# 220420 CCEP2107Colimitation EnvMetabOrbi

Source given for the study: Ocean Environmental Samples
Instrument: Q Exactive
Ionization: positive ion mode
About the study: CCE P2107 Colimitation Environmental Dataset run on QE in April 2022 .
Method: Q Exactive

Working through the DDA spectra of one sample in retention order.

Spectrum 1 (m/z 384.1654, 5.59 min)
229.1223 (30, C15H17O2+), 243.1017 (32, C15H15O3+), 243.1382 (31, C16H19O2+), 261.1123 (32, C15H17O4+), 271.1329 (34, C17H19O3+), 275.1279 (34, C16H19O4+), 285.1486 (36), 289.1072 (44, C16H17O5+), 289.1437 (36, C17H21O4+), 303.1228 (54, C17H19O5+), 303.1593 (57), 307.1179 (33, C16H19O6+), 317.1022 (33, C17H17O6+), 321.1333 (53, C17H21O6+), 321.1698 (33), 331.1173 (36, C18H19O6+), 331.1543 (66), 335.1128 (48, C17H19O7+), 349.1279 (100, C18H21O7+), 349.1653 (100), 367.1382 (75, C18H23O8+), 367.1762 (70)
Best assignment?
Ion C18H26NO8+, likely [M+NH4]+ of C18H22O8; structure open.

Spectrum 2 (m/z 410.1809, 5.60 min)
241.1231 (19, C16H17O2+), 269.1176 (25, C17H17O3+), 283.1331 (21, C18H19O3+), 287.1281 (29, C17H19O4+), 297.1126 (21, C18H17O4+), 301.1437 (27, C18H21O4+), 311.1277 (21, C19H19O4+), 315.1230 (37, C18H19O5+), 329.1382 (49, C19H21O5+), 329.1757 (27), 333.1342 (24, C18H21O6+), 343.1181 (23, C19H19O6+), 347.1491 (55, C19H23O6+), 357.1330 (42, C20H21O6+), 357.1707 (31), 361.1293 (30, C19H21O7+), 375.1437 (100, C20H23O7+), 375.1823 (44), 378.1552 (17, C19H24NO7+), 393.1548 (98, C20H25O8+), 393.1937 (25), 410.1794 (33, C20H28NO8+ (precursor))
What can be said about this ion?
Ion formula C20H28NO8+; adduct and structure open.

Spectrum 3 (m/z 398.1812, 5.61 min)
215.1072 (18, C14H15O2+), 229.1226 (20, C15H17O2+), 243.1017 (18), 257.1174 (30, C16H17O3+), 271.1331 (21, C17H19O3+), 275.1279 (24, C16H19O4+), 285.1124 (30, C17H17O4+), 289.1438 (26, C17H21O4+), 299.1281 (25, C18H19O4+), 299.1644 (19), 303.1230 (42, C17H19O5+), 317.1386 (48, C18H21O5+), 317.1752 (23), 321.1337 (21, C17H21O6+), 331.1178 (29, C18H19O6+), 335.1493 (47, C18H23O6+), 345.1329 (43, C19H21O6+), 345.1704 (34), 349.1289 (39, C18H21O7+), 363.1439 (100, C19H23O7+), 363.1819 (34), 381.1548 (67, C19H25O8+)
What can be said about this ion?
Ion C19H28NO8+, likely [M+NH4]+ of C19H24O8; structure open.

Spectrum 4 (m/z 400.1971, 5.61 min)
227.1074 (21), 231.1017 (21), 245.1178 (25), 259.1334 (30, C16H19O3+), 273.1491 (26, C17H21O3+), 287.1283 (36, C17H19O4+), 291.1233 (21, C16H19O5+), 301.1441 (34, C18H21O4+), 305.1024 (26, C16H17O6+), 305.1390 (41, C17H21O5+), 319.1182 (22, C17H19O6+), 319.1548 (55, C18H23O5+), 333.1342 (35, C18H21O6+), 337.1284 (29, C17H21O7+), 337.1654 (32, C18H25O6+), 347.1497 (58, C19H23O6+), 351.1074 (24), 351.1452 (35, C18H23O7+), 365.1225 (38), 365.1607 (100, C19H25O7+), 383.1328 (25), 383.1713 (42, C19H27O8+)
Annotation?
Ion C19H30NO8+, likely [M+NH4]+ of C19H26O8; structure open.

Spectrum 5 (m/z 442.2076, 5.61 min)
269.1174 (32), 283.1329 (36, C18H19O3+), 287.1279 (39), 301.1437 (43, C18H21O4+), 311.1276 (33, C19H19O4+), 315.1224 (41, C18H19O5+), 329.1387 (56, C19H21O5+), 333.1334 (34, C18H21O6+), 343.1541 (45, C20H23O5+), 347.1121 (47, C18H19O7+), 347.1495 (53, C19H23O6+), 357.1337 (35, C20H21O6+), 361.1274 (37), 361.1651 (56, C20H25O6+), 375.1445 (54, C20H23O7+), 379.1383 (39, C19H23O8+), 389.1598 (72, C21H25O7+), 393.1174 (35), 393.1554 (45, C20H25O8+), 407.1311 (56), 407.1705 (100, C21H27O8+), 425.1905 (46)
Best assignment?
Ion C21H32NO9+, likely [M+NH4]+ of C21H28O9; structure open.

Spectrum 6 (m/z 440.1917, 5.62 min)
257.1180 (24, C16H17O3+), 285.1126 (27), 299.1280 (41, C18H19O4+), 313.1071 (22, C18H17O5+), 313.1439 (26, C19H21O4+), 317.1388 (27, C18H21O5+), 327.1231 (42, C19H19O5+), 331.1544 (24, C19H23O5+), 341.1385 (31, C20H21O5+), 341.1757 (24), 345.1336 (48, C19H21O6+), 359.1491 (54, C20H23O6+), 359.1869 (28), 363.1449 (28, C19H23O7+), 373.1283 (43, C20H21O7+), 377.1606 (49, C20H25O7+), 387.1431 (54), 387.1821 (35), 391.1398 (47, C20H23O8+), 405.1546 (100, C21H25O8+), 405.1941 (37), 423.1643 (69, C21H27O9+)
Best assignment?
Ion C21H30NO9+, likely [M+NH4]+ of C21H26O9; structure open.

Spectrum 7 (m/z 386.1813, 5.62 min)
203.1067 (25, C13H15O2+), 217.1223 (21, C14H17O2+), 227.1076 (19, C15H15O2+), 231.1019 (28), 245.1175 (37, C15H17O3+), 259.0967 (19, C15H15O4+), 259.1333 (27, C16H19O3+), 263.1281 (23, C15H19O4+), 273.1124 (37, C16H17O4+), 277.1436 (23, C16H21O4+), 287.1280 (24, C17H19O4+), 291.1230 (50, C16H19O5+), 305.1386 (54, C17H21O5+), 309.1335 (30, C16H21O6+), 319.1177 (42, C17H19O6+), 323.1491 (44, C17H23O6+), 333.1333 (48, C18H21O6+), 333.1702 (23), 337.1284 (46, C17H21O7+), 351.1438 (100, C18H23O7+), 351.1813 (21), 369.1543 (56, C18H25O8+)
Annotation?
Ion C18H28NO8+, likely [M+NH4]+ of C18H24O8; structure open.

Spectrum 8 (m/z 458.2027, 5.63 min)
75.0444 (66, C3H7O2+), 97.0649 (30, C6H9O+), 99.0806 (27, C6H11O+), 113.0598 (39, C6H9O2+), 115.0755 (78, C6H11O2+), 117.0912 (39, C6H13O2+), 133.0861 (100, C6H13O3+), 173.1173 (54, C9H17O3+), 191.1279 (56, C9H19O4+), 285.1122 (30), 317.1387 (28, C18H21O5+), 327.1229 (27, C19H19O5+), 331.1175 (28, C18H19O6+), 345.1334 (47, C19H21O6+), 363.1440 (45, C19H23O7+), 373.1279 (27, C20H21O7+), 377.1596 (38, C20H25O7+), 391.1397 (45, C20H23O8+), 405.1540 (46, C21H25O8+), 409.1529 (36), 423.1676 (64), 441.3057 (37)
Which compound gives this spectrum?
Ion C21H32NO10+, likely [M+NH4]+ of C21H28O10; structure open.

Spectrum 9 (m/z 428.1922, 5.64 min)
227.1074 (28, C15H15O2+), 241.1227 (25), 269.1174 (26, C17H17O3+), 273.1123 (34), 287.1280 (42, C17H19O4+), 301.1073 (32, C17H17O5+), 301.1438 (27, C18H21O4+), 305.1387 (29, C17H21O5+), 315.1228 (51, C18H19O5+), 319.1179 (29, C17H19O6+), 329.1385 (31, C19H21O5+), 333.1336 (59, C18H21O6+), 343.1175 (24, C19H19O6+), 347.1491 (51, C19H23O6+), 351.1445 (33, C18H23O7+), 361.1284 (54, C19H21O7+), 365.1599 (47, C19H25O7+), 375.1438 (56, C20H23O7+), 375.1819 (26), 379.1393 (52, C19H23O8+), 393.1547 (100, C20H25O8+), 411.1658 (49, C20H27O9+)
Which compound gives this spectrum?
Ion C20H30NO9+, likely [M+NH4]+ of C20H26O9; structure open.

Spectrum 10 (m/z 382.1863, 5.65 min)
241.1226 (25, C16H17O2+), 255.1382 (20, C17H19O2+), 259.1331 (18, C16H19O3+), 269.1176 (18, C17H17O3+), 273.1487 (18, C17H21O3+), 283.1330 (18, C18H19O3+), 287.1280 (32, C17H19O4+), 301.1437 (57, C18H21O4+), 305.1389 (22, C17H21O5+), 315.1228 (18, C18H19O5+), 319.1542 (51, C18H23O5+), 329.1384 (49, C19H21O5+), 329.1755 (22), 333.1342 (24, C18H21O6+), 347.1120 (21), 347.1491 (100, C19H23O6+), 347.1862 (29), 350.1245 (17), 364.1792 (16), 365.1221 (25), 365.1602 (99, C19H25O7+), 382.1871 (29, C19H28NO7+ (precursor))
Which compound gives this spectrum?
Ion formula C19H28NO7+; adduct and structure open.

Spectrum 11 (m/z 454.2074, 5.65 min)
100.1122 (63), 182.1544 (42, C11H20NO+), 209.1649 (31), 210.1494 (81, C12H20NO2+), 211.1522 (35), 299.1281 (32), 313.1440 (37, C19H21O4+), 327.1230 (33, C19H19O5+), 341.1389 (46, C20H21O5+), 355.1544 (41, C21H23O5+), 359.1496 (48, C20H23O6+), 373.1655 (53, C21H25O6+), 387.1447 (44, C21H23O7+), 390.3133 (36), 391.1378 (28), 391.1766 (40, C21H27O7+), 401.1592 (69, C22H25O7+), 405.1612 (38), 419.1305 (32), 419.1708 (100, C22H27O8+), 437.1885 (57), 444.8410 (31)
What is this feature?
Ion formula C22H32NO9+; adduct and structure open.

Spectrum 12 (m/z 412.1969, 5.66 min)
229.1224 (19, C15H17O2+), 243.1379 (18, C16H19O2+), 257.1176 (19), 271.1331 (25, C17H19O3+), 285.1487 (23, C18H21O3+), 289.1435 (19, C17H21O4+), 299.1281 (34, C18H19O4+), 303.1593 (18, C18H23O4+), 313.1439 (28, C19H21O4+), 317.1387 (39, C18H21O5+), 331.1542 (53, C19H23O5+), 335.1492 (22, C18H23O6+), 341.1385 (17, C20H21O5+), 345.1338 (27, C19H21O6+), 349.1277 (20, C18H21O7+), 349.1649 (37, C19H25O6+), 359.1492 (51, C20H23O6+), 363.1449 (30, C19H23O7+), 377.1214 (24), 377.1599 (100, C20H25O7+), 395.1316 (21), 395.1709 (61, C20H27O8+)
Best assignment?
Ion C20H30NO8+, likely [M+NH4]+ of C20H26O8; structure open.

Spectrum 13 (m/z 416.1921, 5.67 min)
229.1221 (32), 243.1021 (40), 257.1177 (40, C16H17O3+), 261.1121 (45), 271.0966 (35, C16H15O4+), 275.1278 (49, C16H19O4+), 285.1123 (34, C17H17O4+), 289.1071 (45, C16H17O5+), 293.1384 (35, C16H21O5+), 303.1226 (71, C17H19O5+), 307.1176 (38, C16H19O6+), 317.1384 (40, C18H21O5+), 321.1333 (82, C17H21O6+), 331.1175 (43, C18H19O6+), 335.1490 (59, C18H23O6+), 339.1438 (42, C17H23O7+), 349.1285 (81, C18H21O7+), 353.1601 (55, C18H25O7+), 363.1437 (66, C19H23O7+), 367.1390 (63, C18H23O8+), 381.1544 (100, C19H25O8+), 399.1684 (38)
What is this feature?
Ion C19H30NO9+, likely [M+NH4]+ of C19H26O9; structure open.

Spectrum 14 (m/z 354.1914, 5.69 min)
88.0394 (100, C3H6NO2+), 95.0856 (12, C7H11+), 133.1013 (10, C10H13+), 138.0914 (11, C8H12NO+), 175.1118 (45, C12H15O+), 203.1067 (58, C13H15O2+), 207.1380 (15, C13H19O2+), 231.1380 (10, C15H19O2+), 235.1330 (22, C14H19O3+), 259.1336 (11, C16H19O3+), 262.1084 (14), 273.1491 (18, C17H21O3+), 280.1187 (10, C14H18NO5+), 291.1234 (12, C16H19O5+), 291.1597 (16, C17H23O4+), 301.1442 (20, C18H21O4+), 319.1181 (20), 319.1549 (46, C18H23O5+), 322.1293 (18), 337.1284 (22), 337.1656 (38, C18H25O6+), 354.1924 (45, C18H28NO6+ (precursor))
Best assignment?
Ion formula C18H28NO6+; adduct and structure open.

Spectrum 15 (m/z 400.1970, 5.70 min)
245.1174 (30), 259.1329 (31, C16H19O3+), 273.1123 (27, C16H17O4+), 287.1278 (45, C17H19O4+), 291.1227 (30, C16H19O5+), 301.1435 (34, C18H21O4+), 305.1021 (28, C16H17O6+), 305.1385 (50, C17H21O5+), 315.1229 (26, C18H19O5+), 319.1175 (25, C17H19O6+), 319.1541 (58, C18H23O5+), 323.1492 (23, C17H23O6+), 333.1335 (48, C18H21O6+), 337.1278 (30, C17H21O7+), 337.1650 (33, C18H25O6+), 347.1490 (61, C19H23O6+), 351.1068 (25), 351.1442 (42, C18H23O7+), 365.1218 (35), 365.1598 (100, C19H25O7+), 383.1320 (24), 383.1701 (47, C19H27O8+)
Annotation?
Ion C19H30NO8+, likely [M+NH4]+ of C19H26O8; structure open.

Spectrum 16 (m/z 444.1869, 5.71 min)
87.0442 (40, C4H7O2+), 243.1020 (34, C15H15O3+), 257.1175 (34), 271.0970 (34), 289.1073 (48), 303.1228 (52, C17H19O5+), 317.1021 (40, C17H17O6+), 317.1387 (39, C18H21O5+), 331.1175 (53, C18H19O6+), 331.1546 (44, C19H23O5+), 345.1334 (33, C19H21O6+), 349.1282 (72, C18H21O7+), 363.1441 (62, C19H23O7+), 367.1385 (36, C18H23O8+), 377.1226 (72, C19H21O8+), 381.1547 (48, C19H25O8+), 391.1378 (53), 391.1764 (46), 395.1338 (64, C19H23O9+), 409.1489 (100, C20H25O9+), 409.1903 (37), 427.1550 (36)
Annotation?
Ion C20H30NO10+, likely [M+NH4]+ of C20H26O10; structure open.

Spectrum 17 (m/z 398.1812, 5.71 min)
229.1224 (25, C15H17O2+), 243.1019 (19), 257.1173 (34, C16H17O3+), 271.1331 (24, C17H19O3+), 275.1278 (24, C16H19O4+), 280.2466 (27), 285.1123 (32, C17H17O4+), 289.1436 (27, C17H21O4+), 299.1280 (22, C18H19O4+), 299.1642 (20), 303.1228 (47, C17H19O5+), 317.1383 (55, C18H21O5+), 317.1750 (27), 321.1336 (27, C17H21O6+), 331.1176 (31, C18H19O6+), 335.1491 (53, C18H23O6+), 345.1328 (41, C19H21O6+), 345.1702 (37), 349.1285 (43, C18H21O7+), 363.1439 (100, C19H23O7+), 363.1817 (41), 381.1545 (81, C19H25O8+)
Best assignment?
Ion C19H28NO8+, likely [M+NH4]+ of C19H24O8; structure open.

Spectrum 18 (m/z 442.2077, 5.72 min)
155.0703 (31, C8H11O3+), 187.0968 (100, C9H15O4+), 269.1172 (32), 287.1278 (32), 301.1072 (31), 301.1437 (31, C18H21O4+), 315.1227 (35, C18H19O5+), 329.1385 (60, C19H21O5+), 343.1539 (38, C20H23O5+), 347.1120 (36, C18H19O7+), 347.1494 (49, C19H23O6+), 357.1335 (33, C20H21O6+), 361.1273 (32), 361.1654 (46, C20H25O6+), 375.1447 (53, C20H23O7+), 379.1380 (30), 379.1762 (32, C20H27O7+), 389.1595 (63, C21H25O7+), 393.1173 (36), 393.1554 (39, C20H25O8+), 407.1313 (44), 407.1707 (83, C21H27O8+)
Identity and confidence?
Ion C21H32NO9+, likely [M+NH4]+ of C21H28O9; structure open.

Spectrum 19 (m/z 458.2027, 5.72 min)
75.0444 (64, C3H7O2+), 97.0649 (25, C6H9O+), 99.0805 (25, C6H11O+), 113.0598 (34, C6H9O2+), 115.0755 (68, C6H11O2+), 117.0911 (35, C6H13O2+), 133.0860 (100, C6H13O3+), 173.1175 (57, C9H17O3+), 191.1279 (57, C9H19O4+), 249.1699 (26, C12H25O5+), 307.2119 (12), 317.1390 (12, C18H21O5+), 331.1180 (11, C18H19O6+), 345.1339 (17, C19H21O6+), 363.1447 (20, C19H23O7+), 373.1288 (12, C20H21O7+), 377.1604 (17, C20H25O7+), 391.1393 (21, C20H23O8+), 405.1548 (19, C21H25O8+), 409.1524 (16), 423.1661 (27, C21H27O9+), 441.3059 (34)
What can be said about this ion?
Ion C21H32NO10+, likely [M+NH4]+ of C21H28O10; structure open.

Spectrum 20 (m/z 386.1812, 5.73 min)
203.1067 (20, C13H15O2+), 217.1224 (22, C14H17O2+), 227.1073 (20, C15H15O2+), 231.1020 (29), 245.1175 (35, C15H17O3+), 259.0967 (21, C15H15O4+), 259.1331 (22, C16H19O3+), 263.1279 (28, C15H19O4+), 273.1124 (41, C16H17O4+), 277.1434 (20, C16H21O4+), 287.1278 (26, C17H19O4+), 291.1228 (53, C16H19O5+), 305.1386 (50, C17H21O5+), 309.1335 (26, C16H21O6+), 319.1178 (44, C17H19O6+), 323.1490 (44, C17H23O6+), 333.1333 (49, C18H21O6+), 333.1702 (26), 337.1286 (50, C17H21O7+), 351.1438 (100, C18H23O7+), 351.1814 (25), 369.1544 (53, C18H25O8+)
Best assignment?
Ion C18H28NO8+, likely [M+NH4]+ of C18H24O8; structure open.

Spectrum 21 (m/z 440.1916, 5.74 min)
103.0391 (100, C4H7O3+), 113.0234 (63, C5H5O3+), 163.0602 (26, C6H11O5+), 285.1126 (23), 299.1280 (32, C18H19O4+), 313.1439 (24, C19H21O4+), 327.1228 (38, C19H19O5+), 327.1599 (21, C20H23O4+), 331.1546 (21, C19H23O5+), 341.1385 (23, C20H21O5+), 341.1756 (23), 345.1336 (46, C19H21O6+), 359.1492 (43, C20H23O6+), 363.1446 (26, C19H23O7+), 373.1283 (35, C20H21O7+), 377.1602 (34, C20H25O7+), 387.1431 (43), 387.1820 (33), 391.1388 (40, C20H23O8+), 405.1544 (77, C21H25O8+), 405.1937 (36), 423.1631 (61)
Which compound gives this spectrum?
Ion C21H30NO9+, likely [M+NH4]+ of C21H26O9; structure open.

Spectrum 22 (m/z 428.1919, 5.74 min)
227.1073 (29, C15H15O2+), 241.1228 (26), 255.1019 (29), 269.1176 (28, C17H17O3+), 273.1124 (38), 287.1280 (46, C17H19O4+), 301.1073 (28, C17H17O5+), 301.1438 (29, C18H21O4+), 315.1228 (51, C18H19O5+), 319.1180 (28, C17H19O6+), 329.1386 (32, C19H21O5+), 333.1335 (64, C18H21O6+), 343.1178 (31, C19H19O6+), 347.1492 (55, C19H23O6+), 351.1443 (37, C18H23O7+), 361.1282 (54, C19H21O7+), 365.1602 (48, C19H25O7+), 375.1437 (58, C20H23O7+), 375.1821 (31), 379.1392 (59, C19H23O8+), 393.1543 (100, C20H25O8+), 411.1649 (52, C20H27O9+)
Best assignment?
Ion C20H30NO9+, likely [M+NH4]+ of C20H26O9; structure open.

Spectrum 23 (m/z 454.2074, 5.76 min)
295.1328 (28, C19H19O3+), 299.1279 (32), 313.1436 (34, C19H21O4+), 323.1281 (25, C20H19O4+), 327.1228 (26, C19H19O5+), 327.1599 (25, C20H23O4+), 341.1388 (45, C20H21O5+), 345.1353 (27), 355.1543 (37, C21H23O5+), 359.1116 (27), 359.1497 (48, C20H23O6+), 369.1338 (25, C21H21O6+), 373.1272 (24), 373.1653 (53, C21H25O6+), 377.1626 (30), 387.1453 (41, C21H23O7+), 391.1756 (41, C21H27O7+), 401.1593 (68, C22H25O7+), 405.1608 (43), 419.1320 (24), 419.1703 (100, C22H27O8+), 437.1873 (68)
What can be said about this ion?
Ion C22H32NO9+, likely [M+NH4]+ of C22H28O9; structure open. Likely class: Prenol lipids.

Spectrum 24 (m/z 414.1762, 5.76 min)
231.1020 (36, C14H15O3+), 259.0967 (41), 273.1124 (50, C16H17O4+), 287.1279 (39, C17H19O4+), 291.1229 (42, C16H19O5+), 301.1073 (46, C17H17O5+), 301.1437 (58, C18H21O4+), 315.1592 (44), 319.1177 (74, C17H19O6+), 319.1540 (40, C18H23O5+), 333.1332 (49, C18H21O6+), 333.1699 (59), 337.1287 (44, C17H21O7+), 347.1122 (58, C18H19O7+), 347.1495 (40), 351.1437 (60, C18H23O7+), 361.1272 (38), 361.1650 (79), 365.1233 (68, C18H21O8+), 379.1382 (100, C19H23O8+), 379.1764 (94), 397.1492 (66, C19H25O9+)
Identity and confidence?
Ion C19H28NO9+, likely [M+NH4]+ of C19H24O9; structure open.

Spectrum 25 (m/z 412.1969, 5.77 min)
229.1224 (18, C15H17O2+), 243.1381 (19, C16H19O2+), 257.1174 (21), 271.1329 (28, C17H19O3+), 285.1485 (18, C18H21O3+), 289.1436 (21, C17H21O4+), 299.1280 (31, C18H19O4+), 303.1594 (21, C18H23O4+), 313.1437 (27, C19H21O4+), 317.1385 (35, C18H21O5+), 327.1228 (17, C19H19O5+), 331.1542 (48, C19H23O5+), 335.1495 (22, C18H23O6+), 345.1335 (31, C19H21O6+), 349.1278 (20, C18H21O7+), 349.1653 (34, C19H25O6+), 359.1491 (52, C20H23O6+), 363.1447 (35, C19H23O7+), 377.1215 (23), 377.1598 (100, C20H25O7+), 395.1314 (18), 395.1708 (61, C20H27O8+)
Annotation?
Ion C20H30NO8+, likely [M+NH4]+ of C20H26O8; structure open.
